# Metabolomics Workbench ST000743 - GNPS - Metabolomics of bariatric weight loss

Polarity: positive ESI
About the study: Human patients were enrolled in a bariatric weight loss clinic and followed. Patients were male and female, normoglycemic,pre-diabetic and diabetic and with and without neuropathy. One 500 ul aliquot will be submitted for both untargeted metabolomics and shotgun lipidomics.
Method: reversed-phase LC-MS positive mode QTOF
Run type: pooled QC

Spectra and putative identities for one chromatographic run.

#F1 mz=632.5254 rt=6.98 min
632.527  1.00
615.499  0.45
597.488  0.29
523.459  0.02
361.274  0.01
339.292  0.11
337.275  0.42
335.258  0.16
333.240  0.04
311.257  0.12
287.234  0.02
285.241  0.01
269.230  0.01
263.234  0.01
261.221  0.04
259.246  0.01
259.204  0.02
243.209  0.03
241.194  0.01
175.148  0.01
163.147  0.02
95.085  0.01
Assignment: Fragments: 615.499 C39H67O5+, 597.488 C39H65O4+, 335.258 C21H35O3+, 311.257 C19H35O3+. Composition C39H70NO5+; not identified further. Likely class: Glycerolipids.

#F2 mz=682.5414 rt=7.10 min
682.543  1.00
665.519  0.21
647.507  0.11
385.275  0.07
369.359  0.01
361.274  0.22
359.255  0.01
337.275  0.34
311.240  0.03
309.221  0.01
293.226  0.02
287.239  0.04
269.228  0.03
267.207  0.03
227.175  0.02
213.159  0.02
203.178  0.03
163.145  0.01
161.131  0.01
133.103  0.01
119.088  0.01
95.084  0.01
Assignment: Fragment formulas: 385.275 C25H37O3+, 361.274 C23H37O3+, 337.275 C21H37O3+, 203.178 C15H23+. diacylglycerol; DG 40:8; C43H68O5; [M+NH4]+.

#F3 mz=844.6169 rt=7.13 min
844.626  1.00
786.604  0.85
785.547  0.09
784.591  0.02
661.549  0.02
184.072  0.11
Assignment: Not annotated.

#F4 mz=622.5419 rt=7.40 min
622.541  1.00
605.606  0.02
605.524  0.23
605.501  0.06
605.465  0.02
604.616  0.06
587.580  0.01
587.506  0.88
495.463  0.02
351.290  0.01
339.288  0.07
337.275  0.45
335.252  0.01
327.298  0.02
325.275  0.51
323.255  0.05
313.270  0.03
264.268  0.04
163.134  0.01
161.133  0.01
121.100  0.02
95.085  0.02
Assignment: Peaks explained: 339.288 C21H39O3+, 264.268 C18H34N+. Precursor ion composition C38H72NO5+; no structure assigned.

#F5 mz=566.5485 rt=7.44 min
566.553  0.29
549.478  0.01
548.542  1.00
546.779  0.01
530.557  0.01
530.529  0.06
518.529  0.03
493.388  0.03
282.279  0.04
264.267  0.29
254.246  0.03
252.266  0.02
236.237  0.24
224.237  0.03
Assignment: No annotation.

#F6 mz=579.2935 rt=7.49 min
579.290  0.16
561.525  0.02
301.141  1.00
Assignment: Composition C32H44NaO8+; not identified further.

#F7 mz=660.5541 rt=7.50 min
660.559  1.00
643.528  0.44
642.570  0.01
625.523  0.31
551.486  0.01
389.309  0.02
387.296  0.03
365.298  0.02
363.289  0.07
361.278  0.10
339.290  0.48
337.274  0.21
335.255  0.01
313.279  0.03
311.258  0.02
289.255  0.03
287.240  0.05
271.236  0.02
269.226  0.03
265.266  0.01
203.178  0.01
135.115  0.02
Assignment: Main product ions: 643.528 C41H71O5+, 339.290 C21H39O3+, 337.274 C21H37O3+. diacylglycerol; DG 38:5; C41H70O5; [M+NH4]+. Only the total of carbons and double bonds is known.

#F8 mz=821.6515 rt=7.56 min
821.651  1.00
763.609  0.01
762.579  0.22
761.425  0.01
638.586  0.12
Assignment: Ion C46H91N2NaO6P+, likely [M+Na]+ of C46H91N2O6P; structure open. Likely class: Sphingolipids.

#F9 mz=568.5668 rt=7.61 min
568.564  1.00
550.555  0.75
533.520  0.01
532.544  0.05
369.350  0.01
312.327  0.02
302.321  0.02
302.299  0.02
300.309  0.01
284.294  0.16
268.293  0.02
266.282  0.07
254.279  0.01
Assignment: Neutral losses: H2O (water) to 550.555, H4O2 (two waters) to 532.544. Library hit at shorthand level: Cer 36:0;O2 | C36H73NO3 | [M+H]+. Sum composition; the individual chains are not resolved.

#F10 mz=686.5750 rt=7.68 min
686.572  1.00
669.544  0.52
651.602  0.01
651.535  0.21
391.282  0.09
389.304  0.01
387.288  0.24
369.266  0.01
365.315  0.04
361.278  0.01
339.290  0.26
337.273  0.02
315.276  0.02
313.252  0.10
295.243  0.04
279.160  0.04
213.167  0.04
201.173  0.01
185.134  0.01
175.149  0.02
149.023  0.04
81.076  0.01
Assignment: Fragments: 669.544 C43H73O5+, 339.290 C21H39O3+. Fragments are those of a diacylglycerol. Mass fits DG 18:1_22:5, C43H72O5, as [M+NH4]+.

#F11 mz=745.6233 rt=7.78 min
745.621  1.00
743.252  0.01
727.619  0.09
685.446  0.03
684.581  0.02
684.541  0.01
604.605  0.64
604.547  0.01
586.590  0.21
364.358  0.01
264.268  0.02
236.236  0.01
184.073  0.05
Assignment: Assigned ions: 586.590 C40H76NO+, 184.073 C5H15NO4P+. Composition C42H86N2O6P+; not identified further. Likely class: Organic phosphoric acids and derivatives.

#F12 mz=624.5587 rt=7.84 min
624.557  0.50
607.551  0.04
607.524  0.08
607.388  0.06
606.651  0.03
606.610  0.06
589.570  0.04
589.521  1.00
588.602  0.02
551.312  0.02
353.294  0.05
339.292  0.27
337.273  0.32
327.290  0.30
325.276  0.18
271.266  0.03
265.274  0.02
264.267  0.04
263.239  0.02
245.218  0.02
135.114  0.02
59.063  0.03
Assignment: Peaks explained: 589.521 C38H69O4+, 337.273 C21H37O3+, 327.290 C20H39O3+. Composition C38H74NO5+; not identified further.

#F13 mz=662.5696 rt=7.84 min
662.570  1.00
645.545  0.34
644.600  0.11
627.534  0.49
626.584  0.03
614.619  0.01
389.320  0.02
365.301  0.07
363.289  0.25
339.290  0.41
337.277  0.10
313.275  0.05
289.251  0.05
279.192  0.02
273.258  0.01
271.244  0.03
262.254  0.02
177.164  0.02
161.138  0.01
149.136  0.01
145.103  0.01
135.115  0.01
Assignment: Assigned ions: 627.534 C41H71O4+, 339.290 C21H39O3+. Composition C41H76NO5+; not identified further. Likely class: Glycerolipids.

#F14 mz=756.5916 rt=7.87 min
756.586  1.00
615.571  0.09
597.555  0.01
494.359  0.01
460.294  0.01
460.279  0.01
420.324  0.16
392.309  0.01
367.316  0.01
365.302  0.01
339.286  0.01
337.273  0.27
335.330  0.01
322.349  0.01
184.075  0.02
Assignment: Composition C43H83NO7P+; not identified further. Likely class: Glycerophospholipids.

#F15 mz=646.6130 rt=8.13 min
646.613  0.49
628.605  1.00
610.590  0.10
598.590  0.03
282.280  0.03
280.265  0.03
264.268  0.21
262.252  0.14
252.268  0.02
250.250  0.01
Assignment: Assigned ions: 628.605 C42H78NO2+, 264.268 C18H34N+. Composition C42H80NO3+; not identified further. Likely class: Sphingolipids.

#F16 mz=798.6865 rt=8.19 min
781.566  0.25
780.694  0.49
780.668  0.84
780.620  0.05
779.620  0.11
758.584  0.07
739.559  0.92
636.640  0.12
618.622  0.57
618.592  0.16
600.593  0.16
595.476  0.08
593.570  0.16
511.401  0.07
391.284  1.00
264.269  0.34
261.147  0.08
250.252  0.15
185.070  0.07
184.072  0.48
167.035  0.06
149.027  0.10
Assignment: Peaks explained: 780.668 C47H90NO7+, 600.593 C37H78NO4+, 391.284 C24H39O4+, 264.269 C18H34N+, 261.147 C16H21O3+, 250.252 C17H32N+. hexosylceramide; HexCer 41:1;O2; C47H91NO8; [M+H]+.

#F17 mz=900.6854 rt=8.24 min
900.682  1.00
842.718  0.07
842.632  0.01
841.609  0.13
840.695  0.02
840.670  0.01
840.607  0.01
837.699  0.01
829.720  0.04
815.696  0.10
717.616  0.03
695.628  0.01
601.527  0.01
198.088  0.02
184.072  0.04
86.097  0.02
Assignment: Ion C52H96NNaO7P+, likely [M+Na]+ of C52H96NO7P; structure open. Likely class: Glycerophospholipids.

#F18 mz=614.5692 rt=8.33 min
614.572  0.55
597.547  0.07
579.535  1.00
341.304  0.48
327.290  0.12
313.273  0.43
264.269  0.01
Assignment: Fragments are those of a diacylglycerol. Mass fits DG 16:0_18:0, C37H72O5, as [M+NH4]+. Branching and the place of the chain on the backbone are not determined.

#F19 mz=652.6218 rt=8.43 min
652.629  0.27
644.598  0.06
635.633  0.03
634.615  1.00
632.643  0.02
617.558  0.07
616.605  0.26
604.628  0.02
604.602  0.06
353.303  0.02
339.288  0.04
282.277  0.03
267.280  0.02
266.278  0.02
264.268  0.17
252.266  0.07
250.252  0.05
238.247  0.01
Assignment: Main product ions: 634.615 C41H80NO3+, 616.605 C41H78NO2+, 604.602 C40H78NO2+, 339.288 C21H39O3+, 264.268 C18H34N+, 250.252 C17H32N+. Ion C41H82NO4+, likely [M+H]+ of C41H81NO4; structure open.

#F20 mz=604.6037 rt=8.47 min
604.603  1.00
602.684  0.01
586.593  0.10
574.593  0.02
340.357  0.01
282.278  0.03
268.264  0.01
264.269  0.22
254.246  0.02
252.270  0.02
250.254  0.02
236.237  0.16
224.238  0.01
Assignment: Fragments: 586.593 C40H76NO+, 574.593 C39H76NO+, 282.278 C18H36NO+, 264.269 C18H34N+, 250.254 C17H32N+, 236.237 C16H30N+. Composition C40H78NO2+; not identified further. Likely class: Sphingolipids.

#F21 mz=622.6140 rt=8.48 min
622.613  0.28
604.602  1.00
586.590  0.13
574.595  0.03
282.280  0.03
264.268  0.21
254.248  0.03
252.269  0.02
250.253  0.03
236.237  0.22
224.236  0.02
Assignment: Assigned ions: 604.602 C40H78NO2+, 586.590 C40H76NO+, 264.268 C18H34N+, 236.237 C16H30N+. Composition C40H80NO3+; not identified further.

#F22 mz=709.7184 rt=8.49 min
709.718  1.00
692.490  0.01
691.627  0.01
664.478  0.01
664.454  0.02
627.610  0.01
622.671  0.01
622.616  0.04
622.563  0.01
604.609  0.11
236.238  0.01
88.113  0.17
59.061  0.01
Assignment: Unassigned.

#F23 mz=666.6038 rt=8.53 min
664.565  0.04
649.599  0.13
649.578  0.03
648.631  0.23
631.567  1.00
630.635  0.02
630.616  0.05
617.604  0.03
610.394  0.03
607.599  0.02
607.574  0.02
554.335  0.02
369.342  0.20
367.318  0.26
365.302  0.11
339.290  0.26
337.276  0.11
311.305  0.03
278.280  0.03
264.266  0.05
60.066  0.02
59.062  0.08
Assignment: Fragments: 631.567 C41H75O4+, 367.318 C23H43O3+, 339.290 C21H39O3+. Level 3: DG 38:2 | C41H76O5 | [M+NH4]+. Sum composition; the individual chains are not resolved.

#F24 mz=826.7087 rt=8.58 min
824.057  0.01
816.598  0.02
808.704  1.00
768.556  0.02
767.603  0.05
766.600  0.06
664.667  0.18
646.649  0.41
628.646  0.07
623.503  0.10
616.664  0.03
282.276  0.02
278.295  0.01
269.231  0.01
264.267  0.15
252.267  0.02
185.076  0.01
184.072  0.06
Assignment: Main product ions: 808.704 C49H94NO7+, 646.649 C43H84NO2+, 264.267 C18H34N+. Ion C49H96NO8+, likely [M+H]+ of C49H95NO8; structure open. Likely class: Sphingolipids.

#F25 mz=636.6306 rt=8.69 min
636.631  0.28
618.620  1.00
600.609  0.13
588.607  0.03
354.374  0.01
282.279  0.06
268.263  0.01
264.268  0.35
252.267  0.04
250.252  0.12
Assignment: Main product ions: 618.620 C41H80NO2+, 600.609 C41H78NO+, 282.279 C18H36NO+, 264.268 C18H34N+, 250.252 C17H32N+. Cer 41:1;O2, C41H81NO3, [M+H]+; ceramide by its class-specific fragments. Sum composition; the individual chains are not resolved.
